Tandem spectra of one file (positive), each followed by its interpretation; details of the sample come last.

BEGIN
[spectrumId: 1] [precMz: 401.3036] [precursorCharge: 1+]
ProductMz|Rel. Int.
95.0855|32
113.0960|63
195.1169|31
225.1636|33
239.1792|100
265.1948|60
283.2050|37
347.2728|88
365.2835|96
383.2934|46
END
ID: Composition C26H41O3+; not identified further. RT 6.4 min.
Peaks: 383.2934 C26H39O2+ (loss of H2O); 365.2835 C26H37O+ (loss of 2 H2O); 347.2728 C26H35+ (loss of 3 H2O); 283.2050 C20H27O+; 239.1792 C18H23+; 225.1636 C17H21+; 195.1169 C15H15+; 113.0960 C7H13O+; 95.0855 C7H11+
Ranked candidates: Inecalcitol, CC(CC#CC(C)(C)O)C1CCC2C(=CC=C3CC(O)CC(O)C3)CCCC21C as [M+H]+ (0.16); CCC(=O)CCC(C)C1CCC2C3C(=O)CC4CC(O)CCC4(C)C3CC(O)C12C as [M+H-H2O]+ (in silico) (0.09); none of these (0.75)

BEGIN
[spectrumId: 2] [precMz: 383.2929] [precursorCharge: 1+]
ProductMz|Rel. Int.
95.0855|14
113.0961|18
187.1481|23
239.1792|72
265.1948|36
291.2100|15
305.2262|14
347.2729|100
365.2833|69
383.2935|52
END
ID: Composition C26H39O2+; not identified further. Possibly an in-source product of scan 1. RT 6.4 min.
Peaks: 383.2935 C26H39O2+ precursor; 365.2833 C26H37O+ (loss of H2O); 347.2729 C26H35+ (loss of 2 H2O); 305.2262 C23H29+ (loss of C3H10O2); 265.1948 C20H25+; 239.1792 C18H23+; 187.1481 C14H19+; 113.0961 C7H13O+; 95.0855 C7H11+

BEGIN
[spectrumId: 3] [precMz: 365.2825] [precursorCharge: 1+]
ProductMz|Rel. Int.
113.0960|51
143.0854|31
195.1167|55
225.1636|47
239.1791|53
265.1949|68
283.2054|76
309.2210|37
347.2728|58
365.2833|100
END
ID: Composition C26H37O+; not identified further. Possibly an in-source product of scan 1. RT 6.4 min.
Peaks: 365.2833 C26H37O+ precursor; 347.2728 C26H35+ (loss of H2O); 309.2210 C22H29O+ (loss of C4H8); 283.2054 C20H27O+ (loss of C6H10); 265.1949 C20H25+; 239.1791 C18H23+; 225.1636 C17H21+; 195.1167 C15H15+; 143.0854 C11H11+; 113.0960 C7H13O+

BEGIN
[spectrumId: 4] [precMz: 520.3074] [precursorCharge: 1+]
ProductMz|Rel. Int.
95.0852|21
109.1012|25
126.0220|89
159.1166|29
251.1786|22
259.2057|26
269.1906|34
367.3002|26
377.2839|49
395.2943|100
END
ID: Precursor ion composition C29H46NO5S+; no structure assigned. RT 6.4 min.
Peaks: 395.2943 C27H39O2+; 377.2839 C27H37O+; 367.3002 C26H39O+; 269.1906 C19H25O+; 259.2057 C18H27O+; 251.1786 C19H23+; 159.1166 C12H15+; 126.0220 C2H8NO3S+; 109.1012 C8H13+; 95.0852 C7H11+

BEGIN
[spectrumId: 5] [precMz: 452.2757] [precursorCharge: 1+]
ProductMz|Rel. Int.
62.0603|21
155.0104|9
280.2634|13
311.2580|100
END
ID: Lipid: LPE 16:1 (C21H42NO7P, [M+H]+). Double-bond position and branching are not determined. RT 6.5 min.
Peaks: 311.2580 C19H35O3+; 280.2634 C18H34NO+; 155.0104 C3H8O5P+; 62.0603 C2H8NO+

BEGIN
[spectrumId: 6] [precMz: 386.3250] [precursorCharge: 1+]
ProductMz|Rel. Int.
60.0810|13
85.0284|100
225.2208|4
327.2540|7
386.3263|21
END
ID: Fragments are those of a acylcarnitine. Mass fits CAR 15:0, C22H43NO4, as [M+H]+. RT 6.5 min.
Peaks: 386.3263 C22H44NO4+ precursor; 327.2540 C19H35O4+ (loss of C3H9N); 225.2208 C15H29O+; 85.0284 C4H5O2+; 60.0810 C3H10N+

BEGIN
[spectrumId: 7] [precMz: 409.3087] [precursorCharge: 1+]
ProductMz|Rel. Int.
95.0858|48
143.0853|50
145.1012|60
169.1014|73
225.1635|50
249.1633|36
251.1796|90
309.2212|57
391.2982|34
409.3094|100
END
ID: Composition C28H41O2+; not identified further. RT 6.5 min.
Peaks: 409.3094 C28H41O2+ precursor; 391.2982 C28H39O+ (loss of H2O); 309.2212 C22H29O+; 251.1796 C19H23+; 249.1633 C19H21+; 225.1635 C17H21+; 169.1014 C13H13+; 145.1012 C11H13+; 143.0853 C11H11+; 95.0858 C7H11+

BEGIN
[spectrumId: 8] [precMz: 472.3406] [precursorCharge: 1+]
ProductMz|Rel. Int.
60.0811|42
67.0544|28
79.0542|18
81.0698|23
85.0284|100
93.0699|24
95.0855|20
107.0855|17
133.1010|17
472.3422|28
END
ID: Composition C29H46NO4+; not identified further. Likely class: Fatty Acyls. RT 6.5 min.
Peaks: 472.3422 C29H46NO4+ precursor; 133.1010 C10H13+; 107.0855 C8H11+; 95.0855 C7H11+; 93.0699 C7H9+; 85.0284 C4H5O2+; 81.0698 C6H9+; 79.0542 C6H7+; 67.0544 C5H7+; 60.0811 C3H10N+

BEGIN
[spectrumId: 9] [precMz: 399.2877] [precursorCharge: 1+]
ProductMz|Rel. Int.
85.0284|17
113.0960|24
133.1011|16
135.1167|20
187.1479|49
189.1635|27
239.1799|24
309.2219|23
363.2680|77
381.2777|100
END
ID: Composition C26H39O3+; not identified further. RT 6.5 min.
Peaks: 381.2777 C26H37O2+ (loss of H2O); 363.2680 C26H35O+ (loss of 2 H2O); 309.2219 C22H29O+ (loss of C4H10O2); 239.1799 C18H23+; 189.1635 C14H21+; 187.1479 C14H19+; 135.1167 C10H15+; 133.1011 C10H13+; 113.0960 C7H13O+; 85.0284 C4H5O2+

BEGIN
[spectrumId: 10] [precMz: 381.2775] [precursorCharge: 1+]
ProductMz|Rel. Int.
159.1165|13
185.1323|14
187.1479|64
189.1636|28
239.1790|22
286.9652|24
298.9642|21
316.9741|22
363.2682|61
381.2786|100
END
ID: Tentative composition C26H37O2+. RT 6.5 min.
Peaks: 381.2786 C26H37O2+ precursor; 363.2682 C26H35O+ (loss of H2O); 239.1790 C18H23+; 189.1636 C14H21+; 187.1479 C14H19+; 185.1323 C14H17+; 159.1165 C12H15+

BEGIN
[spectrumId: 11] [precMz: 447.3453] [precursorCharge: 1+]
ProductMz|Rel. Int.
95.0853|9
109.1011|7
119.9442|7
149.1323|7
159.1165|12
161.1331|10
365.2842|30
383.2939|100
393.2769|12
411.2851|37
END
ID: Composition C28H47O4+; not identified further. RT 6.5 min.
Peaks: 383.2939 C26H39O2+ (loss of C2H8O2); 365.2842 C26H37O+ (loss of C2H10O3); 161.1331 C12H17+; 159.1165 C12H15+; 149.1323 C11H17+; 109.1011 C8H13+; 95.0853 C7H11+
Ranked candidates for C28H46O4 [M+H]+: CCOC(=O)CCC(C)C1CCC2C3C(=O)C(CC)C4CC(O)CCC4(C)C3CCC12C (0.16); none of these (0.84)

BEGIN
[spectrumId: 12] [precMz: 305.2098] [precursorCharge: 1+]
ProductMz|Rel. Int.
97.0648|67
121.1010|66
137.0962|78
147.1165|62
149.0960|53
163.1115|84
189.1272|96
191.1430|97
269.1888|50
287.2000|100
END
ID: Composition C19H29O3+; not identified further. RT 6.5 min.
Peaks: 287.2000 C19H27O2+ (loss of H2O); 191.1430 C13H19O+; 189.1272 C13H17O+; 163.1115 C11H15O+; 149.0960 C10H13O+; 147.1165 C11H15+; 137.0962 C9H13O+; 121.1010 C9H13+; 97.0648 C6H9O+

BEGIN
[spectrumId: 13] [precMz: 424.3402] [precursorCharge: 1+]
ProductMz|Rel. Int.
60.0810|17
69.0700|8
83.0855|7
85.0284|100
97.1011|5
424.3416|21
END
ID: Composition C25H46NO4+; not identified further. Likely class: Fatty Acyls. RT 6.5 min.
Peaks: 424.3416 C25H46NO4+ precursor; 97.1011 C7H13+; 85.0284 C4H5O2+; 83.0855 C6H11+; 69.0700 C5H9+; 60.0810 C3H10N+

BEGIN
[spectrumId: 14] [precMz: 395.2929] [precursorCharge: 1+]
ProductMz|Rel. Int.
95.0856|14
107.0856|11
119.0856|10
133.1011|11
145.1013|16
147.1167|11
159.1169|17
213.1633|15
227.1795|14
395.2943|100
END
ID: Composition C27H39O2+; not identified further. Likely class: Steroids and steroid derivatives. RT 6.5 min.
Peaks: 395.2943 C27H39O2+ precursor; 227.1795 C17H23+; 213.1633 C16H21+; 159.1169 C12H15+; 147.1167 C11H15+; 145.1013 C11H13+; 133.1011 C10H13+; 119.0856 C9H11+; 107.0856 C8H11+; 95.0856 C7H11+

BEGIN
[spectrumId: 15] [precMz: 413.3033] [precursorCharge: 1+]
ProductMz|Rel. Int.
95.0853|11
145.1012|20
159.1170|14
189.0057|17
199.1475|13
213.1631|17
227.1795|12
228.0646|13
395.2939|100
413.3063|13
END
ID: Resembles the [M+H-2H2O]+ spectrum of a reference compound (CC(CCCC(CO)C(=O)O)C1CCC2C3C(O)CC4CC(O)CCC4(C)C3CC(O)C12C, m/z 431.3156); the precursor differs by -H2O. That gives C27H41O3+. The formula is firmer than the structure. RT 6.6 min.
Peaks: 413.3063 C27H41O3+ precursor; 395.2939 C27H39O2+ (loss of H2O); 227.1795 C17H23+; 213.1631 C16H21+; 199.1475 C15H19+; 159.1170 C12H15+; 145.1012 C11H13+; 95.0853 C7H11+

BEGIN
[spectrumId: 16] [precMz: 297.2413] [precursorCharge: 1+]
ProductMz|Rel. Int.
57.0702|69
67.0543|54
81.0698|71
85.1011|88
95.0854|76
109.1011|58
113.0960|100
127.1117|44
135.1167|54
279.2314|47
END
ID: Composition C18H33O3+; not identified further. RT 6.6 min.
Peaks: 279.2314 C18H31O2+ (loss of H2O); 135.1167 C10H15+; 127.1117 C8H15O+; 113.0960 C7H13O+; 109.1011 C8H13+; 95.0854 C7H11+; 85.1011 C6H13+; 81.0698 C6H9+; 67.0543 C5H7+; 57.0702 C4H9+

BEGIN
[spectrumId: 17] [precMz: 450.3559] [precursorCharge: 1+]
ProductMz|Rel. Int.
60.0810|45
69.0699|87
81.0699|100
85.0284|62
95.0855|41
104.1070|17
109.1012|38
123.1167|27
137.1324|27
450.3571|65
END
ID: Composition C27H48NO4+; not identified further. RT 6.6 min.
Peaks: 450.3571 C27H48NO4+ precursor; 137.1324 C10H17+; 123.1167 C9H15+; 109.1012 C8H13+; 104.1070 C5H14NO+; 95.0855 C7H11+; 85.0284 C4H5O2+; 81.0699 C6H9+; 69.0699 C5H9+; 60.0810 C3H10N+

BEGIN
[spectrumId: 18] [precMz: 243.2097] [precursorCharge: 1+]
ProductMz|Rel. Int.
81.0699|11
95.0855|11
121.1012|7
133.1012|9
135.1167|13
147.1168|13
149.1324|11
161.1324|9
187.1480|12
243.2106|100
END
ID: Composition C18H27+; not identified further. RT 6.7 min.
Peaks: 243.2106 C18H27+ precursor; 187.1480 C14H19+ (loss of C4H8); 161.1324 C12H17+ (loss of C6H10); 149.1324 C11H17+ (loss of C7H10); 147.1168 C11H15+ (loss of C7H12); 135.1167 C10H15+; 133.1012 C10H13+; 121.1012 C9H13+; 95.0855 C7H11+; 81.0699 C6H9+

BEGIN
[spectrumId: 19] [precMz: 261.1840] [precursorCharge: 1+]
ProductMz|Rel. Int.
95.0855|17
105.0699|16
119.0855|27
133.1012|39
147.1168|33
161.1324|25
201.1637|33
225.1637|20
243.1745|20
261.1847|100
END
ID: Composition C17H25O2+; not identified further. RT 6.7 min.
Peaks: 261.1847 C17H25O2+ precursor; 243.1745 C17H23O+ (loss of H2O); 225.1637 C17H21+ (loss of 2 H2O); 201.1637 C15H21+ (loss of C2H4O2); 161.1324 C12H17+; 147.1168 C11H15+; 133.1012 C10H13+; 119.0855 C9H11+; 105.0699 C8H9+; 95.0855 C7H11+

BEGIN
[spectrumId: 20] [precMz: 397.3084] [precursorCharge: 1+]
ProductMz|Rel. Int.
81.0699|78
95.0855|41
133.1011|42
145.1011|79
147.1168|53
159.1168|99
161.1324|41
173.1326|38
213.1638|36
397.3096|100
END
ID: Composition C27H41O2+; not identified further. Likely class: Steroids and steroid derivatives. RT 6.7 min.
Peaks: 397.3096 C27H41O2+ precursor; 213.1638 C16H21+; 173.1326 C13H17+; 161.1324 C12H17+; 159.1168 C12H15+; 147.1168 C11H15+; 145.1011 C11H13+; 133.1011 C10H13+; 95.0855 C7H11+; 81.0699 C6H9+

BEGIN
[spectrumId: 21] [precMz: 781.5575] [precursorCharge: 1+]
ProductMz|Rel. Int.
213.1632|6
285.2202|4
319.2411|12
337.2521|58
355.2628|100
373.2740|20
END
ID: Composition C48H77O8+; not identified further. RT 6.7 min.
Peaks: 373.2740 C24H37O3+; 355.2628 C24H35O2+; 337.2521 C24H33O+; 319.2411 C24H31+; 285.2202 C20H29O+; 213.1632 C16H21+
Ranked candidates for C24H38O4 [2M+H]+: 12alpha-hydroxy-3-oxo-5beta-cholan-24-oate, CC(CCC(=O)O)C1CCC2C3CCC4CC(=O)CCC4(C)C3CC(O)C12C (0.30); 7alpha-hydroxy-3-oxo-5beta-cholan-24-oate, CC(CCC(=O)O)C1CCC2C3C(O)CC4CC(=O)CCC4(C)C3CCC12C (0.21); 6beta-Hydroxy-3-oxo-5beta-cholan-24-oic Acid, CC(CCC(=O)O)C1CCC2C3CC(O)C4CC(=O)CCC4(C)C3CCC12C (0.05); none of these (0.44)

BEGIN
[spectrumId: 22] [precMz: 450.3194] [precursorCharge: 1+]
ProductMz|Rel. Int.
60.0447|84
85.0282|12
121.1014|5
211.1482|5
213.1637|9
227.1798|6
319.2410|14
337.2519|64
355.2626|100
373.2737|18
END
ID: Tentative composition C26H44NO5+. RT 6.7 min.
Peaks: 373.2737 C24H37O3+ (loss of C2H7NO2); 355.2626 C24H35O2+ (loss of C2H9NO3); 337.2519 C24H33O+; 319.2410 C24H31+; 227.1798 C17H23+; 213.1637 C16H21+; 211.1482 C16H19+; 121.1014 C9H13+; 85.0282 C4H5O2+

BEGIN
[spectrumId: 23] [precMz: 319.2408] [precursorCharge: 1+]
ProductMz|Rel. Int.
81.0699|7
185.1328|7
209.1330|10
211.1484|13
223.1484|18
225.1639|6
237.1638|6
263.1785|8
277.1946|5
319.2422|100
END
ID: Composition C24H31+; not identified further. May be an in-source fragment. RT 6.7 min.
Peaks: 319.2422 C24H31+ precursor; 277.1946 C21H25+ (loss of C3H6); 263.1785 C20H23+ (loss of C4H8); 237.1638 C18H21+ (loss of C6H10); 225.1639 C17H21+ (loss of C7H10); 223.1484 C17H19+ (loss of C7H12); 211.1484 C16H19+; 209.1330 C16H17+; 185.1328 C14H17+; 81.0699 C6H9+

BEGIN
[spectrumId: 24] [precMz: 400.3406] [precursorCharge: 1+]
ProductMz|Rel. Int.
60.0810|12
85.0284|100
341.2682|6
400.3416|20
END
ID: Composition C23H46NO4+; not identified further. Likely class: Fatty Acyls. RT 6.7 min.
Peaks: 400.3416 C23H46NO4+ precursor; 341.2682 C20H37O4+ (loss of C3H9N); 85.0284 C4H5O2+; 60.0810 C3H10N+

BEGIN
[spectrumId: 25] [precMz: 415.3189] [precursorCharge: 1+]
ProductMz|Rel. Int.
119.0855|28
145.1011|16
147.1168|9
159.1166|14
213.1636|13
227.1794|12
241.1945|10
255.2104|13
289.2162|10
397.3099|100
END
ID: Neutral formula C27H46O5 ([M+H-2H2O]+); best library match trihydroxycholestanoic acid, SMILES CC(CCCC(C)C1CCC2C3C(O)CC4CC(O)CCC4(C)C3CC(O)C12C)C(=O)O. RT 6.7 min.
Peaks: 397.3099 C27H41O2+ (loss of H2O); 289.2162 C19H29O2+; 255.2104 C19H27+; 241.1945 C18H25+; 227.1794 C17H23+; 213.1636 C16H21+; 159.1166 C12H15+; 147.1168 C11H15+; 145.1011 C11H13+; 119.0855 C9H11+

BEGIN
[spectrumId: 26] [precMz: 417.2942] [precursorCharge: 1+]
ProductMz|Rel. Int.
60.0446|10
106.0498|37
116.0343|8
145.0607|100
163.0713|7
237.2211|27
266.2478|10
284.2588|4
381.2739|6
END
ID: Ion C21H41N2O6+, likely [M+H]+ of C21H40N2O6; structure open. Likely class: Carboxylic acids and derivatives. RT 6.8 min.
Peaks: 381.2739 C21H37N2O4+ (loss of 2 H2O); 284.2588 C17H34NO2+; 266.2478 C17H32NO+; 237.2211 C16H29O+; 163.0713 C5H11N2O4+; 145.0607 C5H9N2O3+; 116.0343 C4H6NO3+; 106.0498 C3H8NO3+; 60.0446 C2H6NO+
Ranked candidates for C21H40N2O6 [M+H]+: CCCCCCCCCCCCCC(O)CC(=O)NCC(=O)NC(CO)C(=O)O (in silico) (0.15); CC(C)CCCCCCCCCCC(O)CC(=O)NCC(=O)NC(CO)C(=O)O (in silico) (0.06); none of these (0.79)

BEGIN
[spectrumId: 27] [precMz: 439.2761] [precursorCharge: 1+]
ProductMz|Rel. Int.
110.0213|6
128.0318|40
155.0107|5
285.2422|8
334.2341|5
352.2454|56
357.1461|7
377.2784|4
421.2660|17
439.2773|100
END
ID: Ion C21H40N2NaO6+, likely [M+Na]+ of C21H40N2O6; structure open. Likely class: Carboxylic acids and derivatives. RT 6.8 min.
Peaks: 439.2773 C21H40N2NaO6+ precursor; 421.2660 C21H38N2NaO5+ (loss of H2O); 377.2784 C20H38N2NaO3+ (loss of CH2O3); 352.2454 C18H35NNaO4+ (loss of C3H5NO2); 334.2341 C18H33NNaO3+; 285.2422 C17H33O3+; 128.0318 C3H7NNaO3+; 110.0213 C3H5NNaO2+
Ranked candidates for C21H40N2O6 [M+Na]+: CCCCCCCCCCCCCC(O)CC(=O)NCC(=O)NC(CO)C(=O)O (in silico) (0.07); CC(C)CCCCCCCCCCC(O)CC(=O)NCC(=O)NC(CO)C(=O)O (in silico) (0.05); none of these (0.88)

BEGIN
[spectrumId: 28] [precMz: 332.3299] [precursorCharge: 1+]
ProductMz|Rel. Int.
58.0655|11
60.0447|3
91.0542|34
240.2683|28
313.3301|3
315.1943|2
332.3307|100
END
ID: [M]+ of C23H42N: Benzyl-dimethyl-tetradecylammonium, CCCCCCCCCCCCCC[N+](C)(C)Cc1ccccc1, or an isomer much like it. Likely class: Benzene and substituted derivatives. RT 6.8 min.
Peaks: 332.3307 C23H42N+ precursor; 240.2683 C16H34N+ (loss of C7H8); 91.0542 C7H7+; 58.0655 C3H8N+
Ranked candidates for C23H42N [M]+: Benzyl-dimethyl-tetradecylammonium, CCCCCCCCCCCCCC[N+](C)(C)Cc1ccccc1 (0.95); none of these (0.05)

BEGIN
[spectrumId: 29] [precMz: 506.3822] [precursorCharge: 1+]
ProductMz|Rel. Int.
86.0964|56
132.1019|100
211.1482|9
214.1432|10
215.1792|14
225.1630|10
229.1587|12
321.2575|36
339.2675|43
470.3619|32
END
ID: Ion C30H52NO5+, likely [M+H]+ of C30H51NO5; structure open. Likely class: Steroids and steroid derivatives. RT 6.8 min.
Peaks: 470.3619 C30H48NO3+ (loss of 2 H2O); 229.1587 C16H21O+; 225.1630 C17H21+; 215.1792 C16H23+; 214.1432 C11H20NO3+; 211.1482 C16H19+; 132.1019 C6H14NO2+; 86.0964 C5H12N+
Ranked candidates for C30H51NO5 [M+H]+: leucinodeoxycholic acid, CC(C)CC(NC(=O)CCC(C)C1CCC2C3CCC4CC(O)CCC4(C)C3CC(O)C12C)C(=O)O (0.49); Ile-DCA, CCC(C)C(NC(=O)CCC(C)C1CCC2C3CCC4CC(O)CCC4(C)C3CC(O)C12C)C(=O)O (0.11); Leucine conjugated chenodeoxycholic acid, CC(C)CC(NC(=O)CCC(C)C1CCC2C3C(O)CC4CC(O)CCC4(C)C3CCC12C)C(=O)O (0.03); none of these (0.37)

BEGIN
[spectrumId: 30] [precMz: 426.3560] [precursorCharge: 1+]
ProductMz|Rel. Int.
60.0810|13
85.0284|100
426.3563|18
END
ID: Composition C25H48NO4+; not identified further. Likely class: Fatty Acyls. RT 6.8 min.
Peaks: 426.3563 C25H48NO4+ precursor; 85.0284 C4H5O2+; 60.0810 C3H10N+

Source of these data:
Source: Felis margarita
Instrument: Q Exactive
Study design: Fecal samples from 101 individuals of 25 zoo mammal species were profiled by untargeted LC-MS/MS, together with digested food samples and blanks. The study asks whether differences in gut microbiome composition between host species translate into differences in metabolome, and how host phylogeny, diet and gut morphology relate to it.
Material: feces
Extract: 50% methanol
Method: LC-MS/MS, Q Exactive, DDA
Project: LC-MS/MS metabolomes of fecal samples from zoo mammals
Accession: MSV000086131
